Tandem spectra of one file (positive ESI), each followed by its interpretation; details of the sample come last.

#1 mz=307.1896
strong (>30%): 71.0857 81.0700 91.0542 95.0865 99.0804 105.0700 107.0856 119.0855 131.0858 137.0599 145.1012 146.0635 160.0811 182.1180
Composition C18H27O4+; not identified further. (p = 0.99). It comes off at 3.6 min.
Peak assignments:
71.0857: C5H11+
81.0700: C6H9+
91.0542: C7H7+
95.0865: C7H11+
99.0804: C6H11O+
105.0700: C8H9+
107.0856: C8H11+
119.0855: C9H11+
131.0858: C10H11+
137.0599: C8H9O2+
145.1012: C11H13+

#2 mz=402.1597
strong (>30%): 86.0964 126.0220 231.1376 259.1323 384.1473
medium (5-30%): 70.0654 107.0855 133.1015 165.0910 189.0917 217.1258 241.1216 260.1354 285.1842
C18H28NO7S+; most likely C18H27NO7S as [M+H]+. No structure assigned. (p = 0.91). It comes off at 3.0 min.
Ranked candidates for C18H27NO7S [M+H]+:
CC1=C(C)C(=O)C(CCC(C)(O)CCC(=O)NCCS(=O)(=O)O)=C(C)C1=O (in silico) (11%)
not listed (89%)
Peak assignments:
70.0654: C4H8N+
86.0964: C5H12N+
107.0855: C8H11+
126.0220: C2H8NO3S+
133.1015: C10H13+
165.0910: C10H13O2+
189.0917: C12H13O2+
217.1258: C11H21O2S+
231.1376: C15H19O2+
241.1216: C16H17O2+
259.1323: C16H19O3+
384.1473: C18H26NO6S+

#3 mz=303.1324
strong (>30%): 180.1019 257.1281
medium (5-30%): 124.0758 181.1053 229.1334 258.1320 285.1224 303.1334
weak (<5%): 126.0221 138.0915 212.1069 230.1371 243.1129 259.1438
C16H19N2O4+; most likely C16H18N2O4 as [M+H]+. No structure assigned. (p = 0.92). It comes off at 3.1 min.
Ranked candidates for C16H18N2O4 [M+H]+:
C=CC1=C(C)C(=CC2=C(C)C(CCC(=O)O)C(=O)N2)NC1=O (17%)
not listed (83%)
Peak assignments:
124.0758: C7H10NO+
180.1019: C10H14NO2+
229.1334: C14H17N2O+
257.1281: C15H17N2O2+
285.1224: C16H17N2O3+
303.1334: C16H19N2O4+ (precursor)

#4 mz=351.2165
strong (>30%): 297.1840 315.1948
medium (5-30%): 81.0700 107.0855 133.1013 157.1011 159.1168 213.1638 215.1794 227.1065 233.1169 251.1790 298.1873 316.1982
C20H31O5+; most likely C20H30O5 as [M+H]+. No structure assigned. (p = 0.96). It comes off at 3.1 min.
Peak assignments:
81.0700: C6H9+
107.0855: C8H11+
133.1013: C10H13+
157.1011: C12H13+
159.1168: C12H15+
213.1638: C16H21+
215.1794: C16H23+
233.1169: C14H17O3+
251.1790: C19H23+
297.1840: C20H25O2+
315.1948: C20H27O3+

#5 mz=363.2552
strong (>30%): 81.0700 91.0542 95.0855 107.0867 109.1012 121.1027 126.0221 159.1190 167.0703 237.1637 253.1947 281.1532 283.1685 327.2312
Composition C22H35O4+; not identified further. Class: Steroids and steroid derivatives. (p = 1.00). It comes off at 3.5 min.
Peak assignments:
81.0700: C6H9+
91.0542: C7H7+
95.0855: C7H11+
107.0867: C8H11+
109.1012: C8H13+
167.0703: C9H11O3+
253.1947: C19H25+
283.1685: C19H23O2+
327.2312: C22H31O2+

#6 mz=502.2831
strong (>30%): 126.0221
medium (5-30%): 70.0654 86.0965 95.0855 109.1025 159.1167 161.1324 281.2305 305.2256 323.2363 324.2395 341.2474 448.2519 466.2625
C25H44NO7S+; most likely C25H43NO7S as [M+H]+. No structure assigned. Class: Steroids and steroid derivatives. (p = 0.98). It comes off at 2.9 min.
Ranked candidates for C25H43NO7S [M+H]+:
CC(CC(=O)NCCS(=O)(=O)O)C1CCC2C3C(O)C(O)C4CC(O)CCC4(C)C3CCC12C (in silico) (13%)
CC(CC(=O)NCCS(=O)(=O)O)C1CCC2C3C(O)CC4CC(O)CCC4(C)C3CC(O)C12C (6%)
CC12CCC(O)CC1CC(O)C1C2CCC2(C)C(C(CO)CC(=O)NCCS(=O)(=O)O)CCC12 (in silico) (3%)
not listed (78%)
Peak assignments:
70.0654: C4H8N+
86.0965: C5H12N+
95.0855: C7H11+
126.0221: C2H8NO3S+
159.1167: C12H15+
161.1324: C12H17+
281.2305: C18H33S+
305.2256: C23H29+
323.2363: C23H31O+
341.2474: C23H33O2+
448.2519: C25H38NO4S+
466.2625: C25H40NO5S+

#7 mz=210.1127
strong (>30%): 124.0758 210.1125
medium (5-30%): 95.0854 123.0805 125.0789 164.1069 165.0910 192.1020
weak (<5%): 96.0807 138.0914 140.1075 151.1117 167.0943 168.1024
C11H16NO3+; most likely C11H15NO3 as [M+H]+. No structure assigned. (p = 0.83). It comes off at 2.7 min.
Peak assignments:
95.0854: C7H11+
123.0805: C8H11O+
124.0758: C7H10NO+
138.0914: C8H12NO+
164.1069: C10H14NO+
165.0910: C10H13O2+
192.1020: C11H14NO2+
210.1125: C11H16NO3+ (precursor)

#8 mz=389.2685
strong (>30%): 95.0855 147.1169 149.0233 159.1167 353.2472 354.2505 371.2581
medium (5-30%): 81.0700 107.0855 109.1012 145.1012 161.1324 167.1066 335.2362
Level 3: related to the [M+H]+ ion of 9-acetyl-17-hydroxy-10,14-dimethyl-20-oxahexacyclo[11.9.0.0<2,10>.0<4,9>.0<14, 19>.0<19,21>]docosane, CC(=O)C12CCCCC1CC1C3CC4OC45CC(O)CCC5(C)C3CCC12C, with +O -CH2 (+1.9793 Da). Formula C24H36O4, [M+H]+. Treat the relationship as a lead only. It comes off at 3.1 min.
Peak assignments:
81.0700: C6H9+
95.0855: C7H11+
107.0855: C8H11+
109.1012: C8H13+
145.1012: C11H13+
147.1169: C11H15+
159.1167: C12H15+
161.1324: C12H17+
335.2362: C24H31O+
353.2472: C24H33O2+
371.2581: C24H35O3+

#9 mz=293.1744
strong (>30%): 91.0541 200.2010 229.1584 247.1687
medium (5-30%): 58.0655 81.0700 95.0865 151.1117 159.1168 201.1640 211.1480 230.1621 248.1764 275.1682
Composition C17H25O4+; not identified further. (p = 0.99). It comes off at 3.4 min.
Peak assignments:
81.0700: C6H9+
91.0541: C7H7+
95.0865: C7H11+
151.1117: C10H15O+
159.1168: C12H15+
201.1640: C15H21+
211.1480: C16H19+
229.1584: C16H21O+
247.1687: C16H23O2+
248.1764: C16H24O2+•

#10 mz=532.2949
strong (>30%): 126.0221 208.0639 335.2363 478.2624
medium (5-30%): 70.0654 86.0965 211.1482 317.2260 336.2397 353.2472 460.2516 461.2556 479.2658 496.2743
Composition C26H46NO8S+; not identified further. Class: Steroids and steroid derivatives. (p = 0.97). It comes off at 2.9 min.
Peak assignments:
70.0654: C4H8N+
86.0965: C5H12N+
126.0221: C2H8NO3S+
208.0639: C7H14NO4S+
211.1482: C16H19+
317.2260: C24H29+
335.2363: C24H31O+
353.2472: C24H33O2+
460.2516: C26H38NO4S+
478.2624: C26H40NO5S+
496.2743: C26H42NO6S+

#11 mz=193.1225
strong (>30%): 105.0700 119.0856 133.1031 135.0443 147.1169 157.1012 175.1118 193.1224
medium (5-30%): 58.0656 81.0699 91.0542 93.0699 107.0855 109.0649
Composition C12H17O2+; not identified further. May be an in-source fragment. (p = 1.00). It comes off at 2.9 min.
Peak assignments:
81.0699: C6H9+
91.0542: C7H7+
93.0699: C7H9+
105.0700: C8H9+
107.0855: C8H11+
109.0649: C7H9O+
119.0856: C9H11+
135.0443: C8H7O2+
147.1169: C11H15+
157.1012: C12H13+
175.1118: C12H15O+
193.1224: C12H17O2+ (precursor)

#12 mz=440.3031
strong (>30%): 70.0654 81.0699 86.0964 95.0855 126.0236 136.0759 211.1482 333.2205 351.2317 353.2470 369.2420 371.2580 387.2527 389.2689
Composition C24H42NO6+; not identified further. Class: Steroids and steroid derivatives. (p = 1.00). It comes off at 3.5 min.
Peak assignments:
81.0699: C6H9+
95.0855: C7H11+
211.1482: C16H19+
351.2317: C24H31O2+
369.2420: C24H33O3+
387.2527: C24H35O4+

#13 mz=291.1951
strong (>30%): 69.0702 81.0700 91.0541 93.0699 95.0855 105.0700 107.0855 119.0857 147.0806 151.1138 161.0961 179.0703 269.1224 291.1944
Composition C18H27O3+; not identified further. (p = 1.00). It comes off at 3.1 min.
Peak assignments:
69.0702: C5H9+
81.0700: C6H9+
91.0541: C7H7+
93.0699: C7H9+
95.0855: C7H11+
105.0700: C8H9+
107.0855: C8H11+
119.0857: C9H11+
147.0806: C10H11O+
161.0961: C11H13O+
179.0703: C10H11O3+
291.1944: C18H27O3+ (precursor)

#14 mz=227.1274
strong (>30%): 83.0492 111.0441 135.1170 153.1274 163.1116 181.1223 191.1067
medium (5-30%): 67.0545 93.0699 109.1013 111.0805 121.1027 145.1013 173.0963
Composition C12H19O4+; not identified further. May be an in-source fragment. (p = 1.00). It comes off at 3.1 min.
Peak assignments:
67.0545: C5H7+
83.0492: C5H7O+
93.0699: C7H9+
109.1013: C8H13+
111.0441: C6H7O2+
111.0805: C7H11O+
135.1170: C10H15+
145.1013: C11H13+
153.1274: C10H17O+
163.1116: C11H15O+
173.0963: C12H13O+
181.1223: C11H17O2+
191.1067: C12H15O2+

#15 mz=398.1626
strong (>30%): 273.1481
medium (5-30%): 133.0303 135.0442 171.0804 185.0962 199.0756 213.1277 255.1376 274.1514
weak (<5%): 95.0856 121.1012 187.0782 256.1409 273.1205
Composition C19H28NO6S+; not identified further. (p = 0.91). It comes off at 3.5 min.
Peak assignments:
95.0856: C7H11+
121.1012: C9H13+
135.0442: C8H7O2+
171.0804: C12H11O+
185.0962: C13H13O+
187.0782: C9H15O2S+
199.0756: C13H11O2+
213.1277: C15H17O+
255.1376: C17H19O2+
273.1481: C17H21O3+

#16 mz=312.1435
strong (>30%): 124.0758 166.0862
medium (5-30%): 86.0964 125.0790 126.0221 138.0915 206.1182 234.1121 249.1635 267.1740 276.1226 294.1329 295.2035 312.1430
C15H22NO6+; most likely C15H21NO6 as [M+H]+. No structure assigned. (p = 0.71). It comes off at 2.7 min.
Ranked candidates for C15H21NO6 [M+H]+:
Domoic acid, CC(=CC=CC(C)C(=O)O)C1CNC(C(=O)O)C1CC(=O)O (14%)
not listed (86%)
Peak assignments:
86.0964: C5H12N+
124.0758: C7H10NO+
138.0915: C8H12NO+
166.0862: C9H12NO2+
206.1182: C12H16NO2+
234.1121: C13H16NO3+
276.1226: C15H18NO4+
294.1329: C15H20NO5+
312.1430: C15H22NO6+ (precursor)

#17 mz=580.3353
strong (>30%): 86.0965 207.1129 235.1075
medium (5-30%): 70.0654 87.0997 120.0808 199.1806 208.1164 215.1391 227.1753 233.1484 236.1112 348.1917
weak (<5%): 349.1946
C28H46N5O8+; most likely C28H45N5O8 as [M+H]+. No structure assigned. (p = 0.95). It comes off at 2.8 min.
Peak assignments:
70.0654: C4H8N+
86.0965: C5H12N+
120.0808: C8H10N+
199.1806: C11H23N2O+
207.1129: C11H15N2O2+
215.1391: C10H19N2O3+
227.1753: C12H23N2O2+
235.1075: C12H15N2O3+
348.1917: C18H26N3O4+

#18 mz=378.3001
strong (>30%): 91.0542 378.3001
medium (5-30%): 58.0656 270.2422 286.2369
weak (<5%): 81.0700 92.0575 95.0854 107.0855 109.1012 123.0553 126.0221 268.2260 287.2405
Composition C23H40NO3+; not identified further. (p = 1.00). It comes off at 3.4 min.
Peak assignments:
58.0656: C3H8N+
81.0700: C6H9+
91.0542: C7H7+
95.0854: C7H11+
107.0855: C8H11+
109.1012: C8H13+
268.2260: C16H30NO2+
270.2422: C16H32NO2+
286.2369: C16H32NO3+
378.3001: C23H40NO3+ (precursor)

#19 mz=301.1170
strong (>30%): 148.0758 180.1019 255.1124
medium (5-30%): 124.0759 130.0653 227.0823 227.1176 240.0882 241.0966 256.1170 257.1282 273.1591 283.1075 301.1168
C16H17N2O4+; most likely C16H16N2O4 as [M+H]+. No structure assigned. (p = 0.92). It comes off at 3.0 min.
Peak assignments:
124.0759: C7H10NO+
130.0653: C9H8N+
148.0758: C9H10NO+
180.1019: C10H14NO2+
227.0823: C13H11N2O2+
227.1176: C14H15N2O+
241.0966: C14H13N2O2+
255.1124: C15H15N2O2+
257.1282: C15H17N2O2+
283.1075: C16H15N2O3+
301.1168: C16H17N2O4+ (precursor)

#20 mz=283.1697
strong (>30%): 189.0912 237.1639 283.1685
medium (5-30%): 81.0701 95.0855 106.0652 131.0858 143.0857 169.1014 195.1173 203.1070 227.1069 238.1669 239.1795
Composition C19H23O2+; not identified further. (p = 0.90). It comes off at 3.5 min.
Peak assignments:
81.0701: C6H9+
95.0855: C7H11+
131.0858: C10H11+
143.0857: C11H11+
169.1014: C13H13+
189.0912: C12H13O2+
195.1173: C15H15+
203.1070: C13H15O2+
227.1069: C15H15O2+
237.1639: C18H21+
239.1795: C18H23+
283.1685: C19H23O2+ (precursor)

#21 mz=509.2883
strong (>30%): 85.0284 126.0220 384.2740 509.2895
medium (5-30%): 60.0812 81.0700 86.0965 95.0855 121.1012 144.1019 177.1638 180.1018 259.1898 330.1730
C23H45N2O8S+; most likely C23H44N2O8S as [M+H]+. No structure assigned. Class: Fatty Acyls. (p = 0.95). It comes off at 3.3 min.
Ranked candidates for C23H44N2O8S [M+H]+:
C[N+](C)(C)CC(CC(=O)[O-])OC(=O)CCCCCCCCCCCCC(=O)NCCS(=O)(=O)O (in silico) (22%)
not listed (78%)
Peak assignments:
60.0812: C3H10N+
81.0700: C6H9+
85.0284: C4H5O2+
86.0965: C5H12N+
95.0855: C7H11+
121.1012: C9H13+
126.0220: C2H8NO3S+
144.1019: C7H14NO2+
177.1638: C13H21+
180.1018: C10H14NO2+
259.1898: C14H27O4+
330.1730: C16H28NO4S+
384.2740: C21H38NO5+
509.2895: C23H45N2O8S+ (precursor)

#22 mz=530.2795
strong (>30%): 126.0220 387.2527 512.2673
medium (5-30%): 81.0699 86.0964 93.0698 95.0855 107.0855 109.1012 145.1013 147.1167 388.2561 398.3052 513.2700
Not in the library, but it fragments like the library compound (CC(CCC(=O)NCCS(=O)(=O)O)C1CCC2C3C=CC4CC(=O)CCC4(C)C3CC(O)C12C) offset by +34.0055 = +H2O2. Likely C26H43NO8S, observed as [M+H]+. The formula is firmer than the structure. It comes off at 3.4 min.
Peak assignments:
81.0699: C6H9+
86.0964: C5H12N+
93.0698: C7H9+
95.0855: C7H11+
107.0855: C8H11+
109.1012: C8H13+
126.0220: C2H8NO3S+
145.1013: C11H13+
147.1167: C11H15+
387.2527: C24H35O4+
512.2673: C26H42NO7S+

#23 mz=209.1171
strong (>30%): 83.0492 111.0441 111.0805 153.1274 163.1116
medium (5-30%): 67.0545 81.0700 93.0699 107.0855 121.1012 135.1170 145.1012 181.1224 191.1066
Composition C12H17O3+; not identified further. May be an in-source fragment. (p = 1.00). It comes off at 3.1 min.
Peak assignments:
67.0545: C5H7+
81.0700: C6H9+
83.0492: C5H7O+
93.0699: C7H9+
107.0855: C8H11+
111.0441: C6H7O2+
111.0805: C7H11O+
121.1012: C9H13+
135.1170: C10H15+
145.1012: C11H13+
153.1274: C10H17O+
163.1116: C11H15O+
181.1224: C11H17O2+
191.1066: C12H15O2+

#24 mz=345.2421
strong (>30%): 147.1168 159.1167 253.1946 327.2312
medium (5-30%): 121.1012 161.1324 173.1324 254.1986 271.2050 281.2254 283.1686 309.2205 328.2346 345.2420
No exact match. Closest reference: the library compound, CC1(C(=O)O)CCCC2(C)C1CCC13CC(CCC21)C1(CO)OC31 ([M+H-H2O]+ 317.2111), shifted by +28.0313 (+C2H4). That gives C22H33O3+. The link is tentative. It comes off at 3.6 min.
Peak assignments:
121.1012: C9H13+
147.1168: C11H15+
159.1167: C12H15+
161.1324: C12H17+
173.1324: C13H17+
253.1946: C19H25+
271.2050: C19H27O+
281.2254: C21H29+
309.2205: C22H29O+
327.2312: C22H31O2+
345.2420: C22H33O3+ (precursor)

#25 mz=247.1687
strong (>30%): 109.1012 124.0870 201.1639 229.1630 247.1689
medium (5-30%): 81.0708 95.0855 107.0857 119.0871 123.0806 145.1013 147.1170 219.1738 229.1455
Composition C16H23O2+; not identified further. (p = 1.00). It comes off at 3.6 min.
Peak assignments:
81.0708: C6H9+
95.0855: C7H11+
107.0857: C8H11+
109.1012: C8H13+
123.0806: C8H11O+
145.1013: C11H13+
147.1170: C11H15+
201.1639: C15H21+
219.1738: C15H23O+
247.1689: C16H23O2+ (precursor)

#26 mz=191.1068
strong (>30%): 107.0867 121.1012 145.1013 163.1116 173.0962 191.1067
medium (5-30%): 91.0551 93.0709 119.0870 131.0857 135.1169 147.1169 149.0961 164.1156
Composition C12H15O2+; not identified further. (p = 1.00). It comes off at 3.1 min.
Peak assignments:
91.0551: C7H7+
93.0709: C7H9+
121.1012: C9H13+
131.0857: C10H11+
135.1169: C10H15+
145.1013: C11H13+
147.1169: C11H15+
149.0961: C10H13O+
163.1116: C11H15O+
173.0962: C12H13O+
191.1067: C12H15O2+ (precursor)

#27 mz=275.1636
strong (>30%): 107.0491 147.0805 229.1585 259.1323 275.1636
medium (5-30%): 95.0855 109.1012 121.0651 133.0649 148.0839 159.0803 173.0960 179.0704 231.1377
Composition C17H23O3+; not identified further. (p = 1.00). It comes off at 3.0 min.
Peak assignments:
95.0855: C7H11+
107.0491: C7H7O+
109.1012: C8H13+
121.0651: C8H9O+
133.0649: C9H9O+
147.0805: C10H11O+
159.0803: C11H11O+
173.0960: C12H13O+
179.0704: C10H11O3+
229.1585: C16H21O+
231.1377: C15H19O2+
259.1323: C16H19O3+
275.1636: C17H23O3+ (precursor)

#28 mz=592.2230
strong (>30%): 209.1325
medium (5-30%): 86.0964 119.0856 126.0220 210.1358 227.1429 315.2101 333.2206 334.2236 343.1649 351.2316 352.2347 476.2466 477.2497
Composition C26H42NO10S2+; not identified further. Class: Steroids and steroid derivatives. (p = 0.90). It comes off at 2.9 min.
Peak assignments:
86.0964: C5H12N+
119.0856: C9H11+
126.0220: C2H8NO3S+
209.1325: C16H17+
227.1429: C16H19O+
315.2101: C24H27+
333.2206: C24H29O+
351.2316: C24H31O2+

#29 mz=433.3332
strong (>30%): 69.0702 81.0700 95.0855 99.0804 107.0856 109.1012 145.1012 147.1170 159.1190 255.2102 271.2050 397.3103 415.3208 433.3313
Level 3: related to the [M+H]+ ion of 24-oxocholesterol (LMST01010133), CC(C)C(=O)CCC(C)C1CCC2C3CC=C4CC(O)CCC4(C)C3CCC12C, with +O2 (+31.9898 Da). So [M+H]+ of C27H44O4. Treat the relationship as a lead only. It comes off at 3.6 min.
Peak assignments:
69.0702: C5H9+
81.0700: C6H9+
95.0855: C7H11+
107.0856: C8H11+
109.1012: C8H13+
145.1012: C11H13+
147.1170: C11H15+
255.2102: C19H27+
271.2050: C19H27O+
397.3103: C27H41O2+
415.3208: C27H43O3+
433.3313: C27H45O4+ (precursor)

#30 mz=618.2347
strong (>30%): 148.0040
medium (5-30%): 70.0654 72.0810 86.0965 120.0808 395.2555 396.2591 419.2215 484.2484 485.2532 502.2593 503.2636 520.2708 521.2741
C26H45NNaO10S2+; most likely C26H45NO10S2 as [M+Na]+. No structure assigned. Class: Steroids and steroid derivatives. (p = 0.99). It comes off at 3.3 min.
Peak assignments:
70.0654: C4H8N+
72.0810: C4H10N+
86.0965: C5H12N+
120.0808: C8H10N+
520.2708: C26H43NNaO6S+

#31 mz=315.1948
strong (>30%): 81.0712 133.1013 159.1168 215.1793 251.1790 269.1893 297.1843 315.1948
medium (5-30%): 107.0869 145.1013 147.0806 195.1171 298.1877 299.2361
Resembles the [M+H-H2O]+ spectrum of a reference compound (CC1(C(=O)O)CCCC2(C)C1CCC13CC(CCC21)C1(CO)OC31, m/z 317.2111); the precursor differs by -H2. Ion formula C20H27O3+. Treat the relationship as a lead only. It comes off at 3.2 min.
Peak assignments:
133.1013: C10H13+
145.1013: C11H13+
159.1168: C12H15+
195.1171: C15H15+
215.1793: C16H23+
251.1790: C19H23+
269.1893: C19H25O+
297.1843: C20H25O2+
315.1948: C20H27O3+ (precursor)

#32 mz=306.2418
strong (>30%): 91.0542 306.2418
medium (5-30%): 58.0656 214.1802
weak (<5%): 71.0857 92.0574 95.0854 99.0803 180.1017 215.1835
C19H32NO2+; most likely C19H32NO2 as [M]+. No structure assigned. Class: Benzene and substituted derivatives. (p = 0.97). It comes off at 3.4 min.
Ranked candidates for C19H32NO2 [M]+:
C[N+](C)(CCCCCCCCCC(=O)O)Cc1ccccc1 (in silico) (21%)
not listed (79%)
Peak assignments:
58.0656: C3H8N+
91.0542: C7H7+
214.1802: C12H24NO2+
306.2418: C19H32NO2+ (precursor)

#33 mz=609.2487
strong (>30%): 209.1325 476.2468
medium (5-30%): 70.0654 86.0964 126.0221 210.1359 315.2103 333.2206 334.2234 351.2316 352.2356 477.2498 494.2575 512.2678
C26H45N2O10S2+; most likely C26H41NO10S2 as [M+NH4]+. No structure assigned. Class: Steroids and steroid derivatives. (p = 0.94). It comes off at 2.9 min.
Peak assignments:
70.0654: C4H8N+
86.0964: C5H12N+
126.0221: C2H8NO3S+
494.2575: C23H44NO6S2+
512.2678: C26H42NO7S+

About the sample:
Organism or sample type: Mus musculus
Mass spectrometer: Q-Exactive
Preparation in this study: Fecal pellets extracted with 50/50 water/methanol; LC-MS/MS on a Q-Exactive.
Sample: latitude and longitude as deposited: 32.84 N, 117.26 W; material: feces; dose: 4 weeks; treatment: room air control; setting: On counter; genotype: LDLR knockout; cage: 12; medium: high-fat diet; time: collection 3; extract: 50/50 water/methanol
Dataset: Mouse Fecal Metabolites
